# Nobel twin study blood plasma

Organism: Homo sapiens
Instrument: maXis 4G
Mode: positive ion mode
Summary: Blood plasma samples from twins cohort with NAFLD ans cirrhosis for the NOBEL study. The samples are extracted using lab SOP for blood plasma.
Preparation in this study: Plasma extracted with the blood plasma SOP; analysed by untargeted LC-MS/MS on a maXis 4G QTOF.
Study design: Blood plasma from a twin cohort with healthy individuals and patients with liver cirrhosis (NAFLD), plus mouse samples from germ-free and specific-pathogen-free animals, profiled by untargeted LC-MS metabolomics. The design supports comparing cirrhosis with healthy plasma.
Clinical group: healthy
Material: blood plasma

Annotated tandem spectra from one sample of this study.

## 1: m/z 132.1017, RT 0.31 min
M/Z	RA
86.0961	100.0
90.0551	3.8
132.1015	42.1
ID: Ion C6H14NO2+, likely [M+H]+ of C6H13NO2; structure open. Likely class: Carboxylic acids and derivatives.
Chance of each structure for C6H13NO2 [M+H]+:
- 0.10 2-(propylamino)propanoic acid, CCCNC(C)C(=O)O
- 0.09 Leucine, CC(C)CC(N)C(=O)O
- 0.81 something else
Fragment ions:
- 86.0961 C5H12N+
- 132.1015 C6H14NO2+ (precursor)

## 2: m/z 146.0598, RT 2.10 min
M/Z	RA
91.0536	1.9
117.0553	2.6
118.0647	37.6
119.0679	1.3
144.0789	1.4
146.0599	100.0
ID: Ion formula C9H8NO+; adduct and structure open. May be an in-source fragment.
Fragment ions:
- 91.0536 C7H7+
- 118.0647 C8H8N+
- 146.0599 C9H8NO+ (precursor)

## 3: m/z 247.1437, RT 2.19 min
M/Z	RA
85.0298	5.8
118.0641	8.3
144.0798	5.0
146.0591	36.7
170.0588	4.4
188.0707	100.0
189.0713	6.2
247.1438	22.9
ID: Ion formula C14H19N2O2+; adduct and structure open. Likely class: Carboxylic acids and derivatives.
Fragment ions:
- 118.0641 C8H8N+
- 144.0798 C10H10N+
- 146.0591 C9H8NO+
- 170.0588 C11H8NO+
- 188.0707 C11H10NO2+
- 247.1438 C14H19N2O2+ (precursor)

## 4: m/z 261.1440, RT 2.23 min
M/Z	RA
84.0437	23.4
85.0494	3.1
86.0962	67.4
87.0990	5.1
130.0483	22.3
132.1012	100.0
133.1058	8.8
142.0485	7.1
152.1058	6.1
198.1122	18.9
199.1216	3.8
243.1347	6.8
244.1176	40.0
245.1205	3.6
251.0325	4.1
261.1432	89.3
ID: [M+H]+ of gamma-Glutamylleucine (C11H20N2O5); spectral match. CC(C)CC(N=C(O)CCC(N)C(=O)O)C(=O)O Isomers are not excluded. Belongs to Organic acids and derivatives / Carboxylic acids and derivatives.
Fragment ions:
- 84.0437 C4H6NO+
- 86.0962 C5H12N+
- 132.1012 C6H14NO2+
- 142.0485 C6H8NO3+
- 152.1058 C9H14NO+
- 198.1122 C10H16NO3+
- 244.1176 C11H18NO5+
- 261.1432 C11H21N2O5+ (precursor)

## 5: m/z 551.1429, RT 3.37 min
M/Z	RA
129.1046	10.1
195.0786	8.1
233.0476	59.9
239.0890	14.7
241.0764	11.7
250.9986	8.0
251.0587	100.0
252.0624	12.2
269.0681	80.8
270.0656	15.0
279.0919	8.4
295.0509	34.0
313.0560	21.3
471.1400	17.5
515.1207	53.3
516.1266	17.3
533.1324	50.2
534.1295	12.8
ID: The ion is best explained as C21H21F2N8O8+.
Fragment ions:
- 471.1400 C21H20FN6O6+
- 515.1207 C21H17F2N8O6+
- 533.1324 C21H19F2N8O7+

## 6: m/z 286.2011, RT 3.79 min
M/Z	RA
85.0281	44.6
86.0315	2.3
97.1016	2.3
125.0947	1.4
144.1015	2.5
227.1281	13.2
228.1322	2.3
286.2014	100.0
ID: Ion formula C15H28NO4+; adduct and structure open.
Fragment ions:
- 85.0281 C4H5O2+
- 97.1016 C7H13+
- 144.1015 C7H14NO2+
- 227.1281 C12H19O4+
- 286.2014 C15H28NO4+ (precursor)

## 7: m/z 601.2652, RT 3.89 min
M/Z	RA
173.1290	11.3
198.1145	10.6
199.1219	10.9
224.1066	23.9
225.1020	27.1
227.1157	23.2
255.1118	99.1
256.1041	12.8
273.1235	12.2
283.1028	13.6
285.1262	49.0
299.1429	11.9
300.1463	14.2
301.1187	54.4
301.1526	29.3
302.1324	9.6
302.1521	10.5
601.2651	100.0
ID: Ion C33H37N4O7+, likely [M+H]+ of C33H36N4O7; structure open. Likely class: Tetrapyrroles and derivatives.
Fragment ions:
- 198.1145 C13H14N2+•
- 199.1219 C13H15N2+
- 224.1066 C15H14NO+
- 225.1020 C14H13N2O+
- 255.1118 C15H15N2O2+
- 256.1041 C11H16N2O5+•
- 273.1235 C15H17N2O3+
- 283.1028 C11H15N4O5+
- 285.1262 C21H17O+
- 299.1429 C22H19O+
- 300.1463 C17H20N2O3+•
- 601.2651 C33H37N4O7+ (precursor)

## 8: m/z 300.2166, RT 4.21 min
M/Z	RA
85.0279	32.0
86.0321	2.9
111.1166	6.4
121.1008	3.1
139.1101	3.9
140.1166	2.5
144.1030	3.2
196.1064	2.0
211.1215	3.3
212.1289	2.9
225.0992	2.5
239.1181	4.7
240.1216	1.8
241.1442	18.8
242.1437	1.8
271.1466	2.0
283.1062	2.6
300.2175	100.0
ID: Ion formula C16H30NO4+; adduct and structure open. Likely class: Fatty Acyls.
Fragment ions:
- 85.0279 C4H5O2+
- 111.1166 C8H15+
- 121.1008 C9H13+
- 300.2175 C16H30NO4+ (precursor)

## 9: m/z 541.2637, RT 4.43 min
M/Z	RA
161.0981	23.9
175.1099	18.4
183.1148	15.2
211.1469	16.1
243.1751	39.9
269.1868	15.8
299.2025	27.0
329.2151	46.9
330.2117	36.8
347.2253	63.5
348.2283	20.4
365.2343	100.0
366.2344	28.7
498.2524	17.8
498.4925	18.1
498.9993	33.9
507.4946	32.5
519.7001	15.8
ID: Not annotated.

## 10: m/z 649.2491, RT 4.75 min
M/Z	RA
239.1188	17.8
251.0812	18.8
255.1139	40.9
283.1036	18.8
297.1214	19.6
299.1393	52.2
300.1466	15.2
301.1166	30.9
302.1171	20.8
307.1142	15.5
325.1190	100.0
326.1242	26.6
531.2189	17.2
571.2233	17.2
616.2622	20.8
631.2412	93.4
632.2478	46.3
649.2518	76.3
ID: Best formula C32H34F2N8O3S as [M+H]+; not identified further.
Fragment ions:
- 531.2189 C30H29F2N4O3+
- 631.2412 C32H33F2N8O2S+
- 632.2478 C32H34F2N8O2S+•
- 649.2518 C32H35F2N8O3S+ (precursor)

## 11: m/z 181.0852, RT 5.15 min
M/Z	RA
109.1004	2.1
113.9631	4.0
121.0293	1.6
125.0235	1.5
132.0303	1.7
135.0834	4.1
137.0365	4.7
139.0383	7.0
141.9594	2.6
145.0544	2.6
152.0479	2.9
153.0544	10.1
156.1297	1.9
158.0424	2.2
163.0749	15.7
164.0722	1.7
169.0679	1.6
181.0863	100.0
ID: Ion formula C10H13O3+; adduct and structure open.
Fragment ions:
- 109.1004 C8H13+
- 125.0235 C6H5O3+
- 139.0383 C7H7O3+
- 153.0544 C8H9O3+
- 163.0749 C10H11O2+
- 181.0863 C10H13O3+ (precursor)

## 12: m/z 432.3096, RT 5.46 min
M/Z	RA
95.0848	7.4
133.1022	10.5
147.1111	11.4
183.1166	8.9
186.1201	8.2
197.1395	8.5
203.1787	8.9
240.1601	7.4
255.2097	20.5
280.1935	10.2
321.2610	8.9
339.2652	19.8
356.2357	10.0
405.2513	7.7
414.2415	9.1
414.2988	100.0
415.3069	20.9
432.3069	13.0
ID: Ion formula C26H42NO4+; adduct and structure open.
Fragment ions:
- 95.0848 C7H11+
- 183.1166 C14H15+
- 203.1787 C15H23+
- 255.2097 C19H27+
- 414.2988 C26H40NO3+
- 415.3069 C26H41NO3+•
- 432.3069 C26H42NO4+ (precursor)

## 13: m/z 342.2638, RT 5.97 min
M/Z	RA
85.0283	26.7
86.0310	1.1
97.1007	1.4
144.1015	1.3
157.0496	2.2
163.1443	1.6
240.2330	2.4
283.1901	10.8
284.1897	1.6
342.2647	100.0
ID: CAR 12:1, C19H35NO4, [M+H]+; acylcarnitine by its class-specific fragments.
Fragment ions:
- 85.0283 C4H5O2+
- 97.1007 C7H13+
- 144.1015 C7H14NO2+
- 157.0496 C7H9O4+
- 283.1901 C16H27O4+
- 342.2647 C19H36NO4+ (precursor)

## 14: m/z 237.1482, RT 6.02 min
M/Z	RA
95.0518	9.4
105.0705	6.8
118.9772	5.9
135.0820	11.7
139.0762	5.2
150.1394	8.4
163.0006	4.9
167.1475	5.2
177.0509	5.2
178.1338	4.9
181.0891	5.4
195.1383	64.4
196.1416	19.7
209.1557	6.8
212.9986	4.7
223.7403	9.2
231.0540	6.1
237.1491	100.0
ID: Ion formula C14H21O3+; adduct and structure open.
Fragment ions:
- 105.0705 C8H9+
- 195.1383 C12H19O2+
- 237.1491 C14H21O3+ (precursor)

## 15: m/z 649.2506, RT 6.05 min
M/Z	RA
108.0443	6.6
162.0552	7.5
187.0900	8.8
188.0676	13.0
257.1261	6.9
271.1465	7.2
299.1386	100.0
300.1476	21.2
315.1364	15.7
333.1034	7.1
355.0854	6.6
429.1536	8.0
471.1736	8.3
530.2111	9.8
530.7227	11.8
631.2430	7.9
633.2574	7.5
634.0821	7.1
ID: Formula C29H35F3N8O4S ([M+H]+), rings plus double bonds: 15. No structure assigned.

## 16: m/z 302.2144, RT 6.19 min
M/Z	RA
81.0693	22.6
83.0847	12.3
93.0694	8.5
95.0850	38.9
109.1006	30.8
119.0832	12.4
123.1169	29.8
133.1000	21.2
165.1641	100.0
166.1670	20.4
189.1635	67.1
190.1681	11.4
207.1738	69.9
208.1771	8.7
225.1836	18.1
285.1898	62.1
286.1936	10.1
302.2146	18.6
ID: Ion formula C16H32NO2S+; adduct and structure open.
Fragment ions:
- 81.0693 C6H9+
- 83.0847 C6H11+
- 93.0694 C7H9+
- 95.0850 C7H11+
- 109.1006 C8H13+
- 123.1169 C9H15+
- 133.1000 C10H13+
- 165.1641 C12H21+
- 189.1635 C14H21+
- 207.1738 C14H23O+
- 225.1836 C14H25O2+
- 302.2146 C16H32NO2S+ (precursor)

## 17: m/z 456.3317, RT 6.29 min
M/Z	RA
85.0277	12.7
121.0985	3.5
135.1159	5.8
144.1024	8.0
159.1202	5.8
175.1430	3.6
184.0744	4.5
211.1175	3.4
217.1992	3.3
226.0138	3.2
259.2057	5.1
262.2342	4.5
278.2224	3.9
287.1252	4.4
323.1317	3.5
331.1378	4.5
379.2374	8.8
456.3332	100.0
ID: acylcarnitine; CAR 18:2;O2; C25H45NO6; [M+H]+.
Fragment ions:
- 85.0277 C4H5O2+
- 135.1159 C10H15+
- 144.1024 C7H14NO2+
- 184.0744 C12H10NO+
- 211.1175 C8H19O6+
- 278.2224 C18H30O2+•
- 456.3332 C25H46NO6+ (precursor)

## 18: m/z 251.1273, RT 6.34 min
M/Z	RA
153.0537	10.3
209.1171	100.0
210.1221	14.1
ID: Ion formula C14H19O4+; adduct and structure open.
Chance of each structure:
- 0.12 CCCCCc1oc(CCC(=O)O)c(C(=O)O)c1C as [M+H-H2O]+
- 0.10 (7-methoxy-2,2-dimethyl-3,4-dihydrochromen-6-yl) acetate, COc1cc2c(cc1OC(C)=O)CCC(C)(C)O2 as [M+H]+
- 0.78 something else
Fragment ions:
- 153.0537 C8H9O3+
- 209.1171 C12H17O3+

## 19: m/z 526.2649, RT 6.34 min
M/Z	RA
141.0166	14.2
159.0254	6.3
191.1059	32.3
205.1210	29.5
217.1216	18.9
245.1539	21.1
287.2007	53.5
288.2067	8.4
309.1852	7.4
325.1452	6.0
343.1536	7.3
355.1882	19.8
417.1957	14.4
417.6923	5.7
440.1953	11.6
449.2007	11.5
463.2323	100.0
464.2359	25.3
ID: Ion C26H40NO10+, likely [M+NH4]+ of C26H36O10; structure open.
Fragment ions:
- 191.1059 C12H15O2+
- 205.1210 C13H17O2+
- 217.1216 C14H17O2+
- 245.1539 C16H21O2+
- 287.2007 C19H27O2+
- 463.2323 C25H35O8+

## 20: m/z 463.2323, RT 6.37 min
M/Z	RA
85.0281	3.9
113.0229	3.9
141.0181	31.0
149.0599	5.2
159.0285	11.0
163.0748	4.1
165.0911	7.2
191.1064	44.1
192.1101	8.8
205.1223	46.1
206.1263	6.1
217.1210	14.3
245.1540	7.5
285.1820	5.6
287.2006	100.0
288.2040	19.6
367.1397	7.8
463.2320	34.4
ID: Ion formula C25H35O8+; adduct and structure open.
Fragment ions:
- 141.0181 C6H5O4+
- 149.0599 C9H9O2+
- 159.0285 C6H7O5+
- 163.0748 C10H11O2+
- 165.0911 C10H13O2+
- 191.1064 C12H15O2+
- 205.1223 C13H17O2+
- 217.1210 C14H17O2+
- 287.2006 C19H27O2+
- 463.2320 C25H35O8+ (precursor)

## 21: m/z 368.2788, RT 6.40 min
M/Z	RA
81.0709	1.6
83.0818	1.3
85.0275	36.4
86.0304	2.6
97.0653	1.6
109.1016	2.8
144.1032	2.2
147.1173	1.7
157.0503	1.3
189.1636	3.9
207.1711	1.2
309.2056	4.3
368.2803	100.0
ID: Ion formula C21H38NO4+; adduct and structure open.
Fragment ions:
- 85.0275 C4H5O2+
- 97.0653 C6H9O+
- 109.1016 C8H13+
- 147.1173 C11H15+
- 189.1636 C14H21+
- 309.2056 C18H29O4+
- 368.2803 C21H38NO4+ (precursor)

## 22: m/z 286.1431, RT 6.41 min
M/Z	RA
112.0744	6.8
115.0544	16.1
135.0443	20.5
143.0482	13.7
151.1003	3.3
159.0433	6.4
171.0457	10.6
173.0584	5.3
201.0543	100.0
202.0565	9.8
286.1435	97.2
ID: Neutral formula C17H19NO3 ([M+H]+); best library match Piperine, SMILES O=C(C=CC=Cc1ccc2c(c1)OCO2)N1CCCCC1.
Fragment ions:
- 112.0744 C6H10NO+
- 115.0544 C9H7+
- 135.0443 C8H7O2+
- 143.0482 C10H7O+
- 159.0433 C10H7O2+
- 173.0584 C11H9O2+
- 201.0543 C12H9O3+
- 286.1435 C17H20NO3+ (precursor)

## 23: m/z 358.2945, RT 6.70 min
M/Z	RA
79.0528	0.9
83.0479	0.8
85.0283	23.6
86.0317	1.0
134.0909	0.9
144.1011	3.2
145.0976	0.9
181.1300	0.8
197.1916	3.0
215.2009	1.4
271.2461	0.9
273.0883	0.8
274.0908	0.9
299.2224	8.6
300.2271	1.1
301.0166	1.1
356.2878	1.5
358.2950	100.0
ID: [M+H]+ of CAR 13:0, C20H39NO4 (rule-based lipid annotation).
Fragment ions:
- 85.0283 C4H5O2+
- 144.1011 C7H14NO2+
- 215.2009 C13H27O2+
- 358.2950 C20H40NO4+ (precursor)

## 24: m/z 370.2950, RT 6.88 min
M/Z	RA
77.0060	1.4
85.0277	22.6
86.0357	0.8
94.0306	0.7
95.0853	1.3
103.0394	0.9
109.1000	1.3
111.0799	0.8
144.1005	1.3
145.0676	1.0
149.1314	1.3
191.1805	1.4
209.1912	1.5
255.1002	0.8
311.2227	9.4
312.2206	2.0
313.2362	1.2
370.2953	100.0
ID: CAR 14:1, C21H39NO4, [M+H]+; acylcarnitine by its class-specific fragments. The chain is known only by its carbons and double bonds.
Fragment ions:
- 85.0277 C4H5O2+
- 95.0853 C7H11+
- 109.1000 C8H13+
- 149.1314 C11H17+
- 313.2362 C18H33O4+
- 370.2953 C21H40NO4+ (precursor)

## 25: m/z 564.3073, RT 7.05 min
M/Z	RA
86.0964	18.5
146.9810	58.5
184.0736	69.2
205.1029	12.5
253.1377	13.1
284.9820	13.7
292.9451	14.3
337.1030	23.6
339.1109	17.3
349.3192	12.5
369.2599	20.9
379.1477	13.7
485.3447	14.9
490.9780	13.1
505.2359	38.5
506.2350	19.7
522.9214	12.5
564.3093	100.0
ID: No annotation.

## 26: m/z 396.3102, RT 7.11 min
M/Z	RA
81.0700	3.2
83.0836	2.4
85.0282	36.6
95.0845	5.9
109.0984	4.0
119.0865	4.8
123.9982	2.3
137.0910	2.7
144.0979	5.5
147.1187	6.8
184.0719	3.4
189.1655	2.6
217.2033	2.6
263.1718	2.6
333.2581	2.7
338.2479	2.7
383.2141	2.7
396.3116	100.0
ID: Ion formula C23H42NO4+; adduct and structure open. Likely class: Fatty Acyls.
Fragment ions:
- 81.0700 C6H9+
- 85.0282 C4H5O2+
- 95.0845 C7H11+
- 396.3116 C23H42NO4+ (precursor)

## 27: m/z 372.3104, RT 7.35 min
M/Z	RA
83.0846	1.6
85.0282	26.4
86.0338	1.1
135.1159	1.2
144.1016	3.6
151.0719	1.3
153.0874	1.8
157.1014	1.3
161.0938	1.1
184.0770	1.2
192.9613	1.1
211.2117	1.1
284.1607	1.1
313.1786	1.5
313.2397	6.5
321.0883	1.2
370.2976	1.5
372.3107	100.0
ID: Ion formula C21H42NO4+; adduct and structure open. Likely class: Fatty Acyls.
Fragment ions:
- 83.0846 C6H11+
- 85.0282 C4H5O2+
- 135.1159 C10H15+
- 144.1016 C7H14NO2+
- 157.1014 C12H13+
- 372.3107 C21H42NO4+ (precursor)

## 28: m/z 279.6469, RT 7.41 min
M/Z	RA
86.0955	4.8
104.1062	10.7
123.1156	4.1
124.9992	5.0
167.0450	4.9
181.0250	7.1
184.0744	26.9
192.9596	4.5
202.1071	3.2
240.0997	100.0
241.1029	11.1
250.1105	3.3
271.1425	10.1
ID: Unassigned.

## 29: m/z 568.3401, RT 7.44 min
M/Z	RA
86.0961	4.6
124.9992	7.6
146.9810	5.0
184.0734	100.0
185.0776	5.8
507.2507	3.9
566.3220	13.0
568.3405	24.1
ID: Ion formula C30H51NO7P+; adduct and structure open.
Fragment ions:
- 86.0961 C5H12N+
- 124.9992 C2H6O4P+
- 184.0734 C5H15NO4P+
- 568.3405 C30H51NO7P+ (precursor)
